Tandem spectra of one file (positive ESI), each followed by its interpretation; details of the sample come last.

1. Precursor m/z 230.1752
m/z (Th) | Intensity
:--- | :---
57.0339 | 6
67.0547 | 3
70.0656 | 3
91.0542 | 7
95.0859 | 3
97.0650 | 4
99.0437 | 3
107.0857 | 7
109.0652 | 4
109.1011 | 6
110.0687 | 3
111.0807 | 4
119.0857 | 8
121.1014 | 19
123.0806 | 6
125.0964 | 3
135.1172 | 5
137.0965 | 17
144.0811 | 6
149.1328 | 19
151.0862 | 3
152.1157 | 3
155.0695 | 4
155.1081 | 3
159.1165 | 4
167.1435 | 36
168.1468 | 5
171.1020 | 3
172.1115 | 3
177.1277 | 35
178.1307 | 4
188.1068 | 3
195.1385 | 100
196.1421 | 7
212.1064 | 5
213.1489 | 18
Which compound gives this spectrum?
Ion C12H24NO3+, likely [M+NH4]+ of C12H20O3; structure open. (p = 0.93). RT = 3.8 min.
Peaks: 57.0339: C3H5O+; 91.0542: C7H7+; 97.0650: C6H9O+; 107.0857: C8H11+; 109.0652: C7H9O+; 109.1011: C8H13+; 111.0807: C7H11O+; 119.0857: C9H11+; 121.1014: C9H13+; 123.0806: C8H11O+; 135.1172: C10H15+ (C2H9NO3 lost); 137.0965: C9H13O+ (C3H11NO2 lost); 149.1328: C11H17+ (CH7NO3 lost); 159.1165: C12H15+ (H9NO3 lost); 167.1435: C11H19O+ (CH5NO2 lost); 177.1277: C12H17O+ (2 H2O + NH3 lost); 195.1385: C12H19O2+ (H2O + NH3 lost); 213.1489: C12H21O3+ (NH3 lost)

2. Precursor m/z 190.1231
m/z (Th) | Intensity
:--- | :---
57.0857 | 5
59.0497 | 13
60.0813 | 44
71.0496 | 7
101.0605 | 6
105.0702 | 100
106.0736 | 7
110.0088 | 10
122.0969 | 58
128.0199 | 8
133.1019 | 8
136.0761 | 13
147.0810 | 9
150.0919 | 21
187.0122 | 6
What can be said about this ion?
Ion C12H16NO+, likely [M+H]+ of C12H15NO; structure open. (p = 0.76). RT = 3.7 min.
Peaks: 59.0497: C3H7O+; 60.0813: C3H10N+; 71.0496: C4H7O+; 105.0702: C8H9+ (C4H7NO lost); 122.0969: C8H12N+ (C4H4O lost); 133.1019: C10H13+ (C2H3NO lost); 136.0761: C8H10NO+ (C4H6 lost); 147.0810: C10H11O+ (C2H5N lost); 150.0919: C9H12NO+ (C3H4 lost)

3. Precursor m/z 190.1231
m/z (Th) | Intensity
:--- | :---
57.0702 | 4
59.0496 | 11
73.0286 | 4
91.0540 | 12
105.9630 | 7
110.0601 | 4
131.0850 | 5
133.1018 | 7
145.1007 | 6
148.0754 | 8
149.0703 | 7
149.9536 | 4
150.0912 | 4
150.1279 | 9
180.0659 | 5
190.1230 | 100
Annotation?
The ion is C12H16NO+. (p = 0.92). RT = 3.8 min.
Peaks: 57.0702: C4H9+; 59.0496: C3H7O+; 91.0540: C7H7+ (C5H9NO lost); 110.0601: C6H8NO+ (C6H8 lost); 131.0850: C10H11+ (C2H5NO lost); 133.1018: C10H13+ (C2H3NO lost); 145.1007: C11H13+ (CH3NO lost); 148.0754: C9H10NO+ (C3H6 lost); 150.0912: C9H12NO+ (C3H4 lost); 190.1230: C12H16NO+ (precursor)

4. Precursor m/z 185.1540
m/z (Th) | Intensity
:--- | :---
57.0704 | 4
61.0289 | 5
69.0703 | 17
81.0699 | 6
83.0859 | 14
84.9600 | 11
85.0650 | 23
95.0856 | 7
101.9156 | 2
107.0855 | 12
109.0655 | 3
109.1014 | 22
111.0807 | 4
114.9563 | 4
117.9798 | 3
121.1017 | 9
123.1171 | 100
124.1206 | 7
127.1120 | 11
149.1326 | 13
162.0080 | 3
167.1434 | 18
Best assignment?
Ion C11H21O2+, likely [M+H]+ of C11H20O2; structure open. (p = 0.94). RT = 3.9 min.
Peaks: 61.0289: C2H5O2+; 69.0703: C5H9+; 81.0699: C6H9+; 83.0859: C6H11+; 85.0650: C5H9O+; 95.0856: C7H11+ (C4H10O2 lost); 107.0855: C8H11+ (C3H10O2 lost); 109.1014: C8H13+ (C3H8O2 lost); 121.1017: C9H13+ (C2H8O2 lost); 123.1171: C9H15+ (C2H6O2 lost); 127.1120: C8H15O+ (C3H6O lost); 149.1326: C11H17+ (2 H2O lost); 167.1434: C11H19O+ (H2O lost)

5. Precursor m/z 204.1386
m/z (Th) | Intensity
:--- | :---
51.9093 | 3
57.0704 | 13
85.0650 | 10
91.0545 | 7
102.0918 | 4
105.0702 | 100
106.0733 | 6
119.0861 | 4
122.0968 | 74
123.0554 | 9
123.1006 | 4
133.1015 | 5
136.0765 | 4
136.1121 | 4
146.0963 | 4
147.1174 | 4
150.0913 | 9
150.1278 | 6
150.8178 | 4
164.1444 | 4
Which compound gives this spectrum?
The ion is C13H18NO+. (p = 0.99). RT = 4.1 min.
Peaks: 57.0704: C4H9+; 85.0650: C5H9O+; 91.0545: C7H7+; 105.0702: C8H9+ (C5H9NO lost); 119.0861: C9H11+ (C4H7NO lost); 122.0968: C8H12N+ (C5H6O lost); 133.1015: C10H13+ (C3H5NO lost); 136.0765: C8H10NO+ (C5H8 lost); 136.1121: C9H14N+ (C4H4O lost); 147.1174: C11H15+ (C2H3NO lost); 150.0913: C9H12NO+ (C4H6 lost); 150.1278: C10H16N+ (C3H2O lost)

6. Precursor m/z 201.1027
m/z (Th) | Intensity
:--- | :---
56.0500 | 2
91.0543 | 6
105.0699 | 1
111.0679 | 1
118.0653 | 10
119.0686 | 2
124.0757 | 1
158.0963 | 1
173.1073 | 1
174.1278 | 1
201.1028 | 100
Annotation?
Ion C12H13N2O+, likely [M+H]+ of C12H12N2O; structure open. (p = 0.89). RT = 3.8 min.
Ranked candidates for C12H12N2O [M+H]+: 4-benzylidene-2-ethyl-1H-imidazol-5-one, CCC1=NC(=Cc2ccccc2)C(=O)N1: 38%; not listed: 62%
Peaks: 56.0500: C3H6N+; 91.0543: C7H7+; 105.0699: C8H9+ (C4H4N2O lost); 118.0653: C8H8N+ (C4H5NO lost); 124.0757: C7H10NO+ (C5H3N lost); 158.0963: C11H12N+ (HNCO lost); 173.1073: C11H13N2+ (CO lost); 201.1028: C12H13N2O+ (precursor)

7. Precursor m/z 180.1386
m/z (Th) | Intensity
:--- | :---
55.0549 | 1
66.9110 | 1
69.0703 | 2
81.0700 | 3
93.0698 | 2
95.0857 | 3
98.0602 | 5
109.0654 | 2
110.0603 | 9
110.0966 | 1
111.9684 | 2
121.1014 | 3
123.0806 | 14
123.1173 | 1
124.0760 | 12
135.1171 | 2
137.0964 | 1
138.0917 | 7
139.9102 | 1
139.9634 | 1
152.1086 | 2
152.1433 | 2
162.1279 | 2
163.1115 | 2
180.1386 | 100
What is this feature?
The ion is C11H18NO+. (p = 1.00). RT = 3.8 min.
Peaks: 55.0549: C4H7+; 69.0703: C5H9+; 81.0700: C6H9+ (C5H9NO lost); 93.0698: C7H9+ (C4H9NO lost); 95.0857: C7H11+ (C4H7NO lost); 98.0602: C5H8NO+ (C6H10 lost); 109.0654: C7H9O+ (C4H9N lost); 110.0603: C6H8NO+ (C5H10 lost); 110.0966: C7H12N+ (C4H6O lost); 121.1014: C9H13+ (C2H5NO lost); 123.0806: C8H11O+ (C3H7N lost); 123.1173: C9H15+ (C2H3NO lost); 124.0760: C7H10NO+ (C4H8 lost); 135.1171: C10H15+ (CH3NO lost); 137.0964: C9H13O+ (C2H5N lost); 138.0917: C8H12NO+ (C3H6 lost); 152.1433: C10H18N+ (CO lost); 162.1279: C11H16N+ (H2O lost); 163.1115: C11H15O+ (NH3 lost); 180.1386: C11H18NO+ (precursor)

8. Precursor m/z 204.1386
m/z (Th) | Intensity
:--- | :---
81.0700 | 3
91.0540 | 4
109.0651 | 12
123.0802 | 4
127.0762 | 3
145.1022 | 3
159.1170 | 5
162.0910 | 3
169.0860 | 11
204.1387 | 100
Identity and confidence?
The ion is C13H18NO+. (p = 0.97). RT = 4.1 min.
Peaks: 81.0700: C6H9+; 91.0540: C7H7+; 109.0651: C7H9O+ (C6H9N lost); 123.0802: C8H11O+ (C5H7N lost); 145.1022: C11H13+ (C2H5NO lost); 159.1170: C12H15+ (CH3NO lost); 162.0910: C10H12NO+ (C3H6 lost); 204.1387: C13H18NO+ (precursor)

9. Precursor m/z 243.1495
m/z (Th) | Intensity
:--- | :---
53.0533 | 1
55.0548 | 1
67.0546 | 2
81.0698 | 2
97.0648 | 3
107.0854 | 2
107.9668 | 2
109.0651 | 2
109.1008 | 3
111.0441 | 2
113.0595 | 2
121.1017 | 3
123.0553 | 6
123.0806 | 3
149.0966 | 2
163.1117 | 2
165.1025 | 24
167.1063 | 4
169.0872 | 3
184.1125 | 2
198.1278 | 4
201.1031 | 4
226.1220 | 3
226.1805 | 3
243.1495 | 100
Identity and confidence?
Ion C15H19N2O+, likely [M+H]+ of C15H18N2O; structure open. (p = 0.97). RT = 4.2 min.
Peaks: 55.0548: C4H7+; 67.0546: C5H7+; 81.0698: C6H9+; 97.0648: C6H9O+; 107.0854: C8H11+; 109.0651: C7H9O+; 109.1008: C8H13+; 121.1017: C9H13+; 123.0553: C6H7N2O+; 123.0806: C8H11O+; 149.0966: C10H13O+ (C5H6N2 lost); 163.1117: C11H15O+ (C4H4N2 lost); 165.1025: C9H13N2O+ (C6H6 lost); 184.1125: C13H14N+ (C2H5NO lost); 198.1278: C14H16N+ (CH3NO lost); 201.1031: C12H13N2O+ (C3H6 lost); 243.1495: C15H19N2O+ (precursor)

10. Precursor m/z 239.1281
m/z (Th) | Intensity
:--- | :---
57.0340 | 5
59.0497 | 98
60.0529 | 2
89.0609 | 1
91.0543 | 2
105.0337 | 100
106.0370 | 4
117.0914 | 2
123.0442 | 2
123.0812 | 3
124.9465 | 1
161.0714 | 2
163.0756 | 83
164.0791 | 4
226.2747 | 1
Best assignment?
Ion C13H19O4+, likely [M+H]+ of C13H18O4; structure open. (p = 0.98). RT = 4.0 min.
Ranked candidates for C13H18O4 [M+H]+: 2-[2-(2-methoxyethoxy)ethoxy]-1-phenylethanone, COCCOCCOCC(=O)c1ccccc1: 14%; 1-(2-hydroxypropoxy)propan-2-yl benzoate, CC(O)COCC(C)OC(=O)c1ccccc1: 9%; not listed: 77%
Peaks: 57.0340: C3H5O+; 59.0497: C3H7O+; 105.0337: C7H5O+; 163.0756: C10H11O2+ (C3H8O2 lost)

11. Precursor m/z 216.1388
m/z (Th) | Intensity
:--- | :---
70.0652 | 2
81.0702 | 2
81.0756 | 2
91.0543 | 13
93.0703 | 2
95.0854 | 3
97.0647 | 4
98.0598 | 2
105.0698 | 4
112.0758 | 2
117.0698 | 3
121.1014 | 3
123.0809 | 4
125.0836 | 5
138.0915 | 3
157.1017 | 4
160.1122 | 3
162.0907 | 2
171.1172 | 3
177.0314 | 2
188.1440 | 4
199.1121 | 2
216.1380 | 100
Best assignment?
Ion formula probably C14H18NO+. (p = 0.78). RT = 4.2 min.
Peaks: 70.0652: C4H8N+; 81.0702: C6H9+; 91.0543: C7H7+; 93.0703: C7H9+; 95.0854: C7H11+; 97.0647: C6H9O+; 98.0598: C5H8NO+; 105.0698: C8H9+; 112.0758: C6H10NO+; 117.0698: C9H9+ (C5H9NO lost); 121.1014: C9H13+ (C5H5NO lost); 123.0809: C8H11O+ (C6H7N lost); 138.0915: C8H12NO+ (C6H6 lost); 157.1017: C12H13+ (C2H5NO lost); 160.1122: C11H14N+ (C3H4O lost); 171.1172: C13H15+ (CH3NO lost); 188.1440: C13H18N+ (CO lost); 199.1121: C14H15O+ (NH3 lost); 216.1380: C14H18NO+ (precursor)

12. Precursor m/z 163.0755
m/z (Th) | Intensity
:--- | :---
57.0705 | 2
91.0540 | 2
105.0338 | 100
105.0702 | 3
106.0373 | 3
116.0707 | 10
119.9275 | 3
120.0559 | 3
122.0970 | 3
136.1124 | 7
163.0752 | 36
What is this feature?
The ion is C10H11O2+. (p = 1.00). RT = 4.1 min.
Ranked candidates for C10H10O2 [M+H]+: Benzoylacetone, CC(=O)CC(=O)c1ccccc1: 48%; Allyl benzoate, C=CCOC(=O)c1ccccc1: 10%; not listed: 42%
Peaks: 105.0338: C7H5O+ (C3H6O lost); 163.0752: C10H11O2+ (precursor)

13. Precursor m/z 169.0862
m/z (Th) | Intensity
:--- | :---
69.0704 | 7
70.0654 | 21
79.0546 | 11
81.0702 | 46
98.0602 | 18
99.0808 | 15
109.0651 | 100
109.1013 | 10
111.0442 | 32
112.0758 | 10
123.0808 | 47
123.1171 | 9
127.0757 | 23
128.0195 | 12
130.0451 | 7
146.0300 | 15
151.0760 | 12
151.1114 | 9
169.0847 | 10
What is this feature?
Precursor ion composition C9H13O3+; no structure assigned. RT = 4.0 min.
Peaks: 69.0704: C5H9+; 79.0546: C6H7+ (C3H6O3 lost); 81.0702: C6H9+ (C3H4O3 lost); 99.0808: C6H11O+ (C3H2O2 lost); 109.0651: C7H9O+ (C2H4O2 lost); 111.0442: C6H7O2+ (C3H6O lost); 123.0808: C8H11O+ (CH2O2 lost); 127.0757: C7H11O2+ (C2H2O lost); 151.0760: C9H11O2+ (H2O lost); 169.0847: C9H13O3+ (precursor)

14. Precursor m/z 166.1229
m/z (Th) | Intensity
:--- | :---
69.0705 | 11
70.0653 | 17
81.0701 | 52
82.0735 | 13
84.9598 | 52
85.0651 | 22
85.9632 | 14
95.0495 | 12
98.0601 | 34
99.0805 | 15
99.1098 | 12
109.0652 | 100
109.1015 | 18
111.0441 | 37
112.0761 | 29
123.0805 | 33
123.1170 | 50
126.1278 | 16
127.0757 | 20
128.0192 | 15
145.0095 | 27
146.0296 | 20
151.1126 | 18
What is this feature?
The ion is C10H16NO+. (p = 0.99). RT = 4.0 min.
Peaks: 69.0705: C5H9+ (C5H7NO lost); 70.0653: C4H8N+ (C6H8O lost); 81.0701: C6H9+ (C4H7NO lost); 85.0651: C5H9O+ (C5H7N lost); 95.0495: C6H7O+ (C4H9N lost); 98.0601: C5H8NO+ (C5H8 lost); 99.0805: C6H11O+ (C4H5N lost); 109.0652: C7H9O+ (C3H7N lost); 109.1015: C8H13+ (C2H3NO lost); 112.0761: C6H10NO+ (C4H6 lost); 123.0805: C8H11O+ (C2H5N lost); 123.1170: C9H15+ (HNCO lost)

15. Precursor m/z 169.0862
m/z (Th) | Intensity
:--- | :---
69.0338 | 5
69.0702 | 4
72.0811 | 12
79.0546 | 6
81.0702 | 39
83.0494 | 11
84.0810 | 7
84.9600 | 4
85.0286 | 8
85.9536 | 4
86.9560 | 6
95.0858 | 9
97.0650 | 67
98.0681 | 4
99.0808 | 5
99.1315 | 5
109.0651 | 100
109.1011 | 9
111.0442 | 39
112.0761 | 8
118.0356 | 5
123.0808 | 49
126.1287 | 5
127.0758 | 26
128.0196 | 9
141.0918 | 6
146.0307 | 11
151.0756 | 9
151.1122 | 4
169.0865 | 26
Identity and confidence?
The ion is C9H13O3+. (p = 1.00). RT = 4.2 min.
Peaks: 69.0338: C4H5O+; 69.0702: C5H9+; 79.0546: C6H7+ (C3H6O3 lost); 81.0702: C6H9+ (C3H4O3 lost); 83.0494: C5H7O+ (C4H6O2 lost); 85.0286: C4H5O2+ (C5H8O lost); 95.0858: C7H11+ (C2H2O3 lost); 97.0650: C6H9O+ (C3H4O2 lost); 99.0808: C6H11O+ (C3H2O2 lost); 109.0651: C7H9O+ (C2H4O2 lost); 111.0442: C6H7O2+ (C3H6O lost); 123.0808: C8H11O+ (CH2O2 lost); 127.0758: C7H11O2+ (C2H2O lost); 141.0918: C8H13O2+ (CO lost); 151.0756: C9H11O2+ (H2O lost); 169.0865: C9H13O3+ (precursor)

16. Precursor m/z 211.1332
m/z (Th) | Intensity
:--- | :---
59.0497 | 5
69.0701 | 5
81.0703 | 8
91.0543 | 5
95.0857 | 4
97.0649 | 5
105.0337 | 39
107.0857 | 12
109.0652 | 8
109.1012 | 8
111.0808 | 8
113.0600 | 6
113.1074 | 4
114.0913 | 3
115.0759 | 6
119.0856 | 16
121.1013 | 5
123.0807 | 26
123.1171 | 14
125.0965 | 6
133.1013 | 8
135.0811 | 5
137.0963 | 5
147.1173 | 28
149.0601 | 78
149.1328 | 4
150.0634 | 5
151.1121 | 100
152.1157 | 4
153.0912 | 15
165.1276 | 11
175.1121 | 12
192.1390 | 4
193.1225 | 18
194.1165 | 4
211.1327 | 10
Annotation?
The ion is C12H19O3+. (p = 1.00). RT = 3.7 min.
Peaks: 59.0497: C3H7O+; 69.0701: C5H9+; 81.0703: C6H9+; 91.0543: C7H7+; 97.0649: C6H9O+; 105.0337: C7H5O+; 107.0857: C8H11+; 109.0652: C7H9O+; 109.1012: C8H13+; 111.0808: C7H11O+; 113.0600: C6H9O2+ (C6H10O lost); 115.0759: C6H11O2+ (C6H8O lost); 119.0856: C9H11+ (C3H8O3 lost); 121.1013: C9H13+ (C3H6O3 lost); 123.0807: C8H11O+ (C4H8O2 lost); 123.1171: C9H15+ (C3H4O3 lost); 125.0965: C8H13O+ (C4H6O2 lost); 133.1013: C10H13+ (C2H6O3 lost); 135.0811: C9H11O+ (C3H8O2 lost); 137.0963: C9H13O+ (C3H6O2 lost); 147.1173: C11H15+ (CH2O2 + H2O lost); 149.0601: C9H9O2+ (C3H10O lost); 149.1328: C11H17+ (CH2O3 lost); 151.1121: C10H15O+ (C2H4O2 lost); 153.0912: C9H13O2+ (C3H6O lost); 165.1276: C11H17O+ (CH2O2 lost); 175.1121: C12H15O+ (2 H2O lost); 193.1225: C12H17O2+ (H2O lost); 211.1327: C12H19O3+ (precursor)

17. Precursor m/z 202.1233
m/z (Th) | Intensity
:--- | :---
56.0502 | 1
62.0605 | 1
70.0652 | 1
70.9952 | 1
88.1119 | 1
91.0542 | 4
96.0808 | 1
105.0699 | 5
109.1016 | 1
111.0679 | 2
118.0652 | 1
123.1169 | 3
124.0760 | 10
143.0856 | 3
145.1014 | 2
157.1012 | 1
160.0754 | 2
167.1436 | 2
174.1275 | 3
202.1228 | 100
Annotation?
The ion is C13H16NO+. (p = 0.96). RT = 3.9 min.
Peaks: 56.0502: C3H6N+; 62.0605: C2H8NO+; 70.0652: C4H8N+; 91.0542: C7H7+; 96.0808: C6H10N+; 105.0699: C8H9+ (C5H7NO lost); 109.1016: C8H13+ (C5H3NO lost); 118.0652: C8H8N+ (C5H8O lost); 124.0760: C7H10NO+ (C6H6 lost); 143.0856: C11H11+ (C2H5NO lost); 145.1014: C11H13+ (C2H3NO lost); 157.1012: C12H13+ (CH3NO lost); 160.0754: C10H10NO+ (C3H6 lost); 174.1275: C12H16N+ (CO lost); 202.1228: C13H16NO+ (precursor)

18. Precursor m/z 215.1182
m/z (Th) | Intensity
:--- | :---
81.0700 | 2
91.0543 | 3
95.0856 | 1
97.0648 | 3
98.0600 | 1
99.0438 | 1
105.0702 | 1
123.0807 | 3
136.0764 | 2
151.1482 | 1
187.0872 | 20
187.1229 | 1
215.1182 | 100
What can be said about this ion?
Ion C13H15N2O+, likely [M+H]+ of C13H14N2O; structure open. (p = 0.85). RT = 4.1 min.
Peaks: 81.0700: C6H9+; 91.0543: C7H7+; 95.0856: C7H11+; 97.0648: C6H9O+; 98.0600: C5H8NO+; 105.0702: C8H9+; 123.0807: C8H11O+ (C5H4N2 lost); 136.0764: C8H10NO+ (C5H5N lost); 187.0872: C11H11N2O+ (C2H4 lost); 187.1229: C12H15N2+ (CO lost); 215.1182: C13H15N2O+ (precursor)

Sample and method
Organism or sample type: Homo sapiens
Instrument: Q Exactive
Method: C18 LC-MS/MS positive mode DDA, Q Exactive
Material: tooth crown (enamel and dentin)
Treatment: hydrogen peroxide bleaching
Dataset: phase 3 300 human teeth samples
